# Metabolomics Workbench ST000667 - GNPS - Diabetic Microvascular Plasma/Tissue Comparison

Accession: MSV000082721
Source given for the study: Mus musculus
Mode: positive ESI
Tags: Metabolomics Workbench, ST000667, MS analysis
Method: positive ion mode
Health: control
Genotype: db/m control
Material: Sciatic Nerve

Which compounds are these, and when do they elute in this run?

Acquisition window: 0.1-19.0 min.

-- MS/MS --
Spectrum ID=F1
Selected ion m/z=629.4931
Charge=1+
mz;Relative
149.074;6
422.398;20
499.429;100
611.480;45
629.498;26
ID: C35H69N2O5S+; most likely C35H68N2O5S as [M+H]+. No structure assigned. Confidence 0.98. Retention time: 6.6 min.
Structure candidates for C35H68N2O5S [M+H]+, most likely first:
CCCCCCCCCCCCCCCCCCCCCCCC(=O)SCCNC(=O)CCNC(=O)C(O)C(C)(C)CO (in silico), p=11%
not listed, p=89%
Peak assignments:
149.074 C5H13N2OS+
422.398 C27H52NO2+
611.480 C35H67N2O4S+ (H2O lost)
629.498 precursor

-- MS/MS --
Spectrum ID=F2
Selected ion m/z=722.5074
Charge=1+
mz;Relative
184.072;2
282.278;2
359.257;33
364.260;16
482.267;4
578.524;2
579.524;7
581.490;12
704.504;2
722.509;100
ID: The ion is C41H73NO7P+. Confidence 1.00. Retention time: 6.4 min.
Peak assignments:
282.278 C18H36NO+
359.257 C23H35O3+
364.260 C18H39NO4P+
482.267 C25H41NO6P+
704.504 C41H71NO6P+ (H2O lost)
722.509 precursor

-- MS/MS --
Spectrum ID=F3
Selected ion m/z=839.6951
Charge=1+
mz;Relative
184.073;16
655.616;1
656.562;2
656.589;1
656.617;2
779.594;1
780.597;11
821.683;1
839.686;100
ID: Fragments are those of a sphingomyelin. Mass fits SM 44:3;O2, C49H95N2O6P, as [M+H]+. Retention time: 7.9 min.
Peak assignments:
184.073 C5H15NO4P+

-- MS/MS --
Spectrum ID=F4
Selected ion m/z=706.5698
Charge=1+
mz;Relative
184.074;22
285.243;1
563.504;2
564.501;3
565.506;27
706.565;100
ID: Level 3: PC O-31:0 | C39H80NO7P | [M+H]+. Retention time: 6.6 min.
Peak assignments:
184.074 C5H15NO4P+
285.243 C17H33O3+
563.504 C36H67O4+

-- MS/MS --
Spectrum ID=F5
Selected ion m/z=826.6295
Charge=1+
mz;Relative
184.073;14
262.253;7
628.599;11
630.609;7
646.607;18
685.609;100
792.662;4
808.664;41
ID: Level 4: C47H89NO8P+. Retention time: 8.1 min.
Peak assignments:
184.073 C5H15NO4P+
262.253 C18H32N+

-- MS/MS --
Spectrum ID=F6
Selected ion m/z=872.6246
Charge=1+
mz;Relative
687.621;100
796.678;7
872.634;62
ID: The ion is C48H91NO10P+. Class: Glycerophospholipids. Confidence 1.00. Retention time: 7.9 min.

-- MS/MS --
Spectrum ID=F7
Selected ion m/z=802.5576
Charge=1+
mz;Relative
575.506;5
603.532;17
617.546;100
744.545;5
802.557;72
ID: [M+H]+ of PS 37:2, C43H80NO10P (rule-based lipid annotation). Retention time: 6.3 min.
Peak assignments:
575.506 C37H67O4+
802.557 precursor

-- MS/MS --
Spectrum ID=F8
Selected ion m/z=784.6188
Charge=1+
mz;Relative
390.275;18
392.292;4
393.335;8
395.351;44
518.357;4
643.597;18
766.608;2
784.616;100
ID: [M+H]+ of C45H86NO7P. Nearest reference: PE O-40:3; the fit is partial. Retention time: 8.3 min.
Peak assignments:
390.275 C20H41NO4P+
393.335 C25H45O3+
395.351 C25H47O3+
766.608 C45H85NO6P+ (H2O lost)
784.616 precursor

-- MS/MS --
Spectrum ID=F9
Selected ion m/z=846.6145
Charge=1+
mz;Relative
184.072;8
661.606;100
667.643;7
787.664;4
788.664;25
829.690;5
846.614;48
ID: The ion is C46H89NO10P+. Confidence 1.00. Retention time: 7.7 min.
Peak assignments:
184.072 C5H15NO4P+
846.614 precursor

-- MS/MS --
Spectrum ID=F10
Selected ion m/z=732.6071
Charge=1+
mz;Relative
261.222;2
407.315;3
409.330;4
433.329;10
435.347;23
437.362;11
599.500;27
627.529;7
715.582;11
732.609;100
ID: triacylglycerol; TG 42:4; C45H78O6; [M+NH4]+. Retention time: 8.8 min.
Peak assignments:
261.222 C18H29O+
407.315 C25H43O4+
409.330 C25H45O4+
433.329 C27H45O4+
435.347 C27H47O4+
437.362 C27H49O4+
599.500 C39H67O4+
732.609 precursor

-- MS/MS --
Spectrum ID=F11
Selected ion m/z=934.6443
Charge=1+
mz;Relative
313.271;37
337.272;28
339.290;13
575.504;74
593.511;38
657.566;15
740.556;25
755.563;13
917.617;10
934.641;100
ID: Level 4: C49H92NO15+. Retention time: 6.5 min.
Peak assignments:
337.272 C21H37O3+
339.290 C21H39O3+
575.504 C37H67O4+
593.511 C37H69O5+
657.566 C39H77O7+
740.556 C38H78NO12+
755.563 C43H79O10+
917.617 C49H89O15+ (NH3 lost)
934.641 precursor

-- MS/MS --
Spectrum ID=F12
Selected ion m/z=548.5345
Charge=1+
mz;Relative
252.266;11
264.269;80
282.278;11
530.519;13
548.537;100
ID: C36H70NO2+; most likely C36H71NO3 as [M+H-H2O]+. No structure assigned. Confidence 0.97. Retention time: 7.5 min.
Peak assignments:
264.269 C18H34N+
282.278 C18H36NO+
548.537 precursor

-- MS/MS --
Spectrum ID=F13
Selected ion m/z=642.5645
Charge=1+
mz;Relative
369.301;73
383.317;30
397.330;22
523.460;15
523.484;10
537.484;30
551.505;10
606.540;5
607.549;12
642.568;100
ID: The ion is C38H76NO6+. Confidence 1.00. Retention time: 8.6 min.
Peak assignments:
369.301 C22H41O4+
383.317 C23H43O4+
397.330 C24H45O4+
523.484 C37H63O+
551.505 C35H67O4+ (C3H9NO2 lost)
642.568 precursor

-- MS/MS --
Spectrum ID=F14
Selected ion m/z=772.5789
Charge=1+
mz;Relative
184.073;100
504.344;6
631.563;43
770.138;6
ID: The ion is C43H83NO8P+. Confidence 1.00. Retention time: 7.5 min.
Peak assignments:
184.073 C5H15NO4P+
504.344 C26H51NO6P+
631.563 C41H75O4+

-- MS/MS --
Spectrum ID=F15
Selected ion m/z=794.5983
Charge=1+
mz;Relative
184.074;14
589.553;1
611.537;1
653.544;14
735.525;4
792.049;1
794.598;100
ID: ether phosphatidylcholine; PC O-38:5; C46H84NO7P; [M+H]+. Retention time: 7.1 min.
Peak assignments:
184.074 C5H15NO4P+
589.553 C39H73O3+

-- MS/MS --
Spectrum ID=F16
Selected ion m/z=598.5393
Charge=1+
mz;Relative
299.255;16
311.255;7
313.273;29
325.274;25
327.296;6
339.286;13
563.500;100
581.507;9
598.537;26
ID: Fragments are those of a diacylglycerol. Mass fits DG 16:0_17:1, C36H68O5, as [M+NH4]+. Retention time: 7.8 min.
Peak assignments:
313.273 C19H37O3+
325.274 C20H37O3+
563.500 C36H67O4+ (H2O + NH3 lost)
598.537 precursor

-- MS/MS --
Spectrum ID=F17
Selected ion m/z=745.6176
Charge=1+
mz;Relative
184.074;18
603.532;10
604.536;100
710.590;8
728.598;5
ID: C42H86N2O6P+; most likely C42H85N2O6P as [M+H]+. No structure assigned. Confidence 0.95. Retention time: 6.9 min.
Peak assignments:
184.074 C5H15NO4P+
710.590 C42H81NO5P+ (H2O + NH3 lost)
728.598 C42H83NO6P+ (NH3 lost)

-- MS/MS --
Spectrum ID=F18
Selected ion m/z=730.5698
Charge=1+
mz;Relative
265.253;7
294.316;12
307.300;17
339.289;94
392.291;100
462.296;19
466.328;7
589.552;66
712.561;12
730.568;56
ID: Level 3: C41H80NO7P | [M+H]+ | PE O-36:2 or isomer. Retention time: 7.7 min.
Peak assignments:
265.253 C18H33O+
294.316 C20H40N+
307.300 C21H39O+
339.289 C21H39O3+
392.291 C20H43NO4P+
462.296 C23H45NO6P+
730.568 precursor

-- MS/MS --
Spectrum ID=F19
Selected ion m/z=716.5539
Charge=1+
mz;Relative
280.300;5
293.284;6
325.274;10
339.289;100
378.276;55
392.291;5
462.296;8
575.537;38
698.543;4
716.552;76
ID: [M+H]+ of C40H78NO7P. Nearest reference: PE O-35:2; the fit is partial. Retention time: 7.4 min.
Peak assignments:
280.300 C19H38N+
293.284 C20H37O+
325.274 C20H37O3+
339.289 C21H39O3+
378.276 C19H41NO4P+
716.552 precursor

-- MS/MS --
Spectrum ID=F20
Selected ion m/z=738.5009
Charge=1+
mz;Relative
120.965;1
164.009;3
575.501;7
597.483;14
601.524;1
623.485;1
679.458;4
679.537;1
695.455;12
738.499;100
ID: [M+H]+ of PE 36:5, C41H72NO8P (rule-based lipid annotation). Retention time: 6.4 min.
Peak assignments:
575.501 C37H67O4+
601.524 C39H69O4+
679.458 C38H66NO7P+•
695.455 C38H66NO8P+•

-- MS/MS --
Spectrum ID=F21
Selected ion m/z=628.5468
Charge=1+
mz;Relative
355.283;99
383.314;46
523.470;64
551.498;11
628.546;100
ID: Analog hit: TG 36:0 | [M+NH4]+ | delta -28.0313 | -C2H4. Likely C37H70O6, observed as [M+NH4]+. Reads as C2H4 fewer (chain two carbons shorter). The link is tentative. Retention time: 8.4 min.
Peak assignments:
355.283 C21H39O4+
383.314 C23H43O4+
523.470 C33H63O4+
628.546 precursor

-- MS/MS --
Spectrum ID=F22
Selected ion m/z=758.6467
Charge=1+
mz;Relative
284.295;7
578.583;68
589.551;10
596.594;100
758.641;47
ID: The ion is C44H88NO8+. Confidence 0.99. Retention time: 7.6 min.
Peak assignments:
284.295 C18H38NO+
578.583 C42H74+•
596.594 C42H76O+•

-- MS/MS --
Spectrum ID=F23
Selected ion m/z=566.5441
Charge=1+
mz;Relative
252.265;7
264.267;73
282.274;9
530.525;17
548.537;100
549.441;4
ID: C36H72NO3+; most likely C36H71NO3 as [M+H]+. No structure assigned. Confidence 1.00. Retention time: 6.8 min.
Peak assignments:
264.267 C18H34N+
548.537 C36H70NO2+ (H2O lost)

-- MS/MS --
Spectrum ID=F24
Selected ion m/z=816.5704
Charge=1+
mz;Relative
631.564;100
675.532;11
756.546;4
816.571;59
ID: Level 3: PS 38:2 | C44H82NO10P | [M+H]+. Retention time: 6.6 min.
Peak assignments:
631.564 C41H75O4+
675.532 C38H76O7P+
816.571 precursor

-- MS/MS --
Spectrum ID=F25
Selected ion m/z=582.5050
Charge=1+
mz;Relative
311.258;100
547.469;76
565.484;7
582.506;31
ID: Lipid: DG 16:1_16:1 (C35H64O5, [M+NH4]+). Retention time: 7.0 min.
Peak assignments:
311.258 C19H35O3+
547.469 C35H63O4+ (H2O + NH3 lost)
565.484 C35H65O5+ (NH3 lost)
582.506 precursor

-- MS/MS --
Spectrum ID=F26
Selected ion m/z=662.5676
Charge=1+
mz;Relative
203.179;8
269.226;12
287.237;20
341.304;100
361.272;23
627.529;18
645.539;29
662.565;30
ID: Best ion formula, uncertain: C41H76NO5+. Retention time: 8.1 min.
Peak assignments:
203.179 C15H23+
269.226 C20H29+
287.237 C20H31O+
341.304 C21H41O3+
361.272 C23H37O3+

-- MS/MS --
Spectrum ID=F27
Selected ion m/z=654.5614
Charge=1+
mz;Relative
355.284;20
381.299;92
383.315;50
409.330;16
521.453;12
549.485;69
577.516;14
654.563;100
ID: [M+NH4]+ of TG 36:1, C39H72O6 (rule-based lipid annotation). Retention time: 8.4 min.
Peak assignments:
355.284 C21H39O4+
381.299 C23H41O4+
383.315 C23H43O4+
409.330 C25H45O4+
549.485 C35H65O4+
577.516 C37H69O4+ (C2H7NO2 lost)
654.563 precursor

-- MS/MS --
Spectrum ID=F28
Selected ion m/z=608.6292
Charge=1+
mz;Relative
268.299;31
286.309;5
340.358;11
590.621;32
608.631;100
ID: C40H82NO2+; most likely C40H81NO2 as [M+H]+. No structure assigned. Confidence 1.00. Retention time: 9.0 min.
Structure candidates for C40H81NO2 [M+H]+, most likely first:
N-[(2S,3R)-3-hydroxyoctadecan-2-yl]docosanamide, CCCCCCCCCCCCCCCCCCCCCC(=O)NC(C)C(O)CCCCCCCCCCCCCCC, p=30%
CCCCCCCCCCCCCCCCCCCCCC(=O)NC(CO)CCCCCCCCCCCCCCCC (in silico), p=5%
not listed, p=65%
Peak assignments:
268.299 C18H38N+
286.309 C18H40NO+
340.358 C22H46NO+
590.621 C40H80NO+ (H2O lost)
608.631 precursor

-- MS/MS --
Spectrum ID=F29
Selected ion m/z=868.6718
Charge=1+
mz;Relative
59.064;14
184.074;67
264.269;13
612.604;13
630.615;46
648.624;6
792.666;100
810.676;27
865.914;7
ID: Level 3: PC 42:3 | C50H94NO8P | [M+H]+. Retention time: 7.9 min.
Peak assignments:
184.074 C5H15NO4P+
264.269 C18H34N+
792.666 C48H91NO5P+ (C2H4O3 lost)
810.676 C48H93NO6P+ (C2H2O2 lost)

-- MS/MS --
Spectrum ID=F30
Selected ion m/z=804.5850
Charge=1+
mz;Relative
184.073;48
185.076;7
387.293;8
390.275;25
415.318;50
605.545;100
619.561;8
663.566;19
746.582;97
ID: The ion is C47H83NO7P+. Class: Glycerophospholipids. Confidence 0.97. Retention time: 7.4 min.
Peak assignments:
184.073 C5H15NO4P+
390.275 C20H41NO4P+
746.582 C45H81NO5P+ (C2H2O2 lost)

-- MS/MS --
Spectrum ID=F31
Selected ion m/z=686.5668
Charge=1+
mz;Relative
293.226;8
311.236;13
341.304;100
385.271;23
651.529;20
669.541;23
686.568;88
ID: [M+NH4]+ of C43H72O5. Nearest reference: DG 18:0_22:6; the fit is partial. Retention time: 8.1 min.
Peak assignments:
293.226 C22H29+
311.236 C22H31O+
341.304 C21H41O3+
686.568 precursor
